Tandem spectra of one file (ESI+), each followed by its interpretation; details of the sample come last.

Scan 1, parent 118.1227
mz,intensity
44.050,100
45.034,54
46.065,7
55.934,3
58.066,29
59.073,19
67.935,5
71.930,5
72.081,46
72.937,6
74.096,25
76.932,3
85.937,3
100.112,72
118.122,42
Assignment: Putatively N,N-Diethylethanolamine (C6H15NO, [M+H]+): CCN(CC)CCO. Compound class: Organic nitrogen compounds / Organonitrogen compounds.

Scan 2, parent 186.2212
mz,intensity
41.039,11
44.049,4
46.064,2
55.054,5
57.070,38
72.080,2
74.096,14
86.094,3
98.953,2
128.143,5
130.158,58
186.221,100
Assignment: Putatively Tributylamine (C12H27N, [M+H]+): CCCCN(CCCC)CCCC.

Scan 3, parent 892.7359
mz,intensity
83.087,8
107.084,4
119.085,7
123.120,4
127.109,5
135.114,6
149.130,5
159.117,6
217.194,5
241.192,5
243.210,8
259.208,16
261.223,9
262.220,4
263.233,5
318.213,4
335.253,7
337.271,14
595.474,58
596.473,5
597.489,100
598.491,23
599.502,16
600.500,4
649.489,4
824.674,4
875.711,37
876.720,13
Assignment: Main product ions: 875.711 C57H95O6+, 599.502 C39H67O4+. [M+NH4]+ of TG 54:8, C57H94O6 (rule-based lipid annotation). Only the total of carbons and double bonds is known.

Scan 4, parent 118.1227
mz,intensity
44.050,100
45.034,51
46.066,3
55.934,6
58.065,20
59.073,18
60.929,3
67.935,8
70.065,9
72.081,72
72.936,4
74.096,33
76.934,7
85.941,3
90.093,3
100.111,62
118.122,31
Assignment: N,N-Diethylethanolamine, C6H15NO, [M+H]+, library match (level 2). SMILES CCN(CC)CCO. Class: Organic nitrogen compounds > Organonitrogen compounds.

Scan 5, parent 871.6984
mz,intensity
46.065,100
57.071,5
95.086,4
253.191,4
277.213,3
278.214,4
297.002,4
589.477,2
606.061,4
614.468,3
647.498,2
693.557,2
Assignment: Not annotated.

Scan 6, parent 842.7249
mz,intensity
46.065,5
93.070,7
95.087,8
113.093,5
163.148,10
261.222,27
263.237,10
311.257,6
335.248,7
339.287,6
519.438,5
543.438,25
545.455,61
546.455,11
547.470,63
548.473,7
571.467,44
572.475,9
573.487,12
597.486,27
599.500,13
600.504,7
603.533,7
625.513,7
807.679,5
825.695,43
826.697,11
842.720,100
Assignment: Lipid: TG 50:5 (C53H92O6, [M+NH4]+).

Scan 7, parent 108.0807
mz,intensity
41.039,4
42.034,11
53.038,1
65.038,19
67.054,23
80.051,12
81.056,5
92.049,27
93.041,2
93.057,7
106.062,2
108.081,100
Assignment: The precursor loses C2H3N (acetonitrile) to 67.054. 2,6-Dimethylpyridine, C7H9N, [M+H]+, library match (level 2). SMILES Cc1cccc(C)n1. Belongs to Pyridines and derivatives.

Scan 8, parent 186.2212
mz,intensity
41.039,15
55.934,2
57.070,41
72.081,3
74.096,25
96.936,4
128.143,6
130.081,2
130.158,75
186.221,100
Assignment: The ion is C12H28N+. Likely class: Organonitrogen compounds. Estimated probability 1.00.

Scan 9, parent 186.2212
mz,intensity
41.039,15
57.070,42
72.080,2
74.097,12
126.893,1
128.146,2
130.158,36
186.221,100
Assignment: The ion is C12H28N+. Likely class: Organonitrogen compounds. Estimated probability 1.00.

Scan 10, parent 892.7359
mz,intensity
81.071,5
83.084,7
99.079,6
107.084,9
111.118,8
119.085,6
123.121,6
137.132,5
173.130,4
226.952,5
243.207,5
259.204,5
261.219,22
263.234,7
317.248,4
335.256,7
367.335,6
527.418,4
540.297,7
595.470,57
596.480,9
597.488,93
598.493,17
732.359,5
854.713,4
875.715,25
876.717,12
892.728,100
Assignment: triacylglycerol; TG 54:8; C57H94O6; [M+NH4]+. Only the total of carbons and double bonds is known.

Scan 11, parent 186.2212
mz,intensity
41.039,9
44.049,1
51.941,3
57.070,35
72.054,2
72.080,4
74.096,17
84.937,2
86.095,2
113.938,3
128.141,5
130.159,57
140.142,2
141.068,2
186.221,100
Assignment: Main product ions: 130.159 C8H20N+, 74.096 C4H12N+, 57.070 C4H9+. The ion is C12H28N+. Likely class: Organonitrogen compounds. Estimated probability 1.00.

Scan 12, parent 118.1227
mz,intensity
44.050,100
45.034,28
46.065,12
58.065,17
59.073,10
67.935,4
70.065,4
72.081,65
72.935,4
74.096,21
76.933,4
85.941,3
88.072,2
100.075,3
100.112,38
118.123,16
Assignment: [M+H]+ of N,N-Diethylethanolamine (C6H15NO); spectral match. CCN(CC)CCO. (Organic nitrogen compounds / Organonitrogen compounds).

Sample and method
Sample origin: Homo sapiens
Acquired on: 6545 Q-TOF LC/MS
Study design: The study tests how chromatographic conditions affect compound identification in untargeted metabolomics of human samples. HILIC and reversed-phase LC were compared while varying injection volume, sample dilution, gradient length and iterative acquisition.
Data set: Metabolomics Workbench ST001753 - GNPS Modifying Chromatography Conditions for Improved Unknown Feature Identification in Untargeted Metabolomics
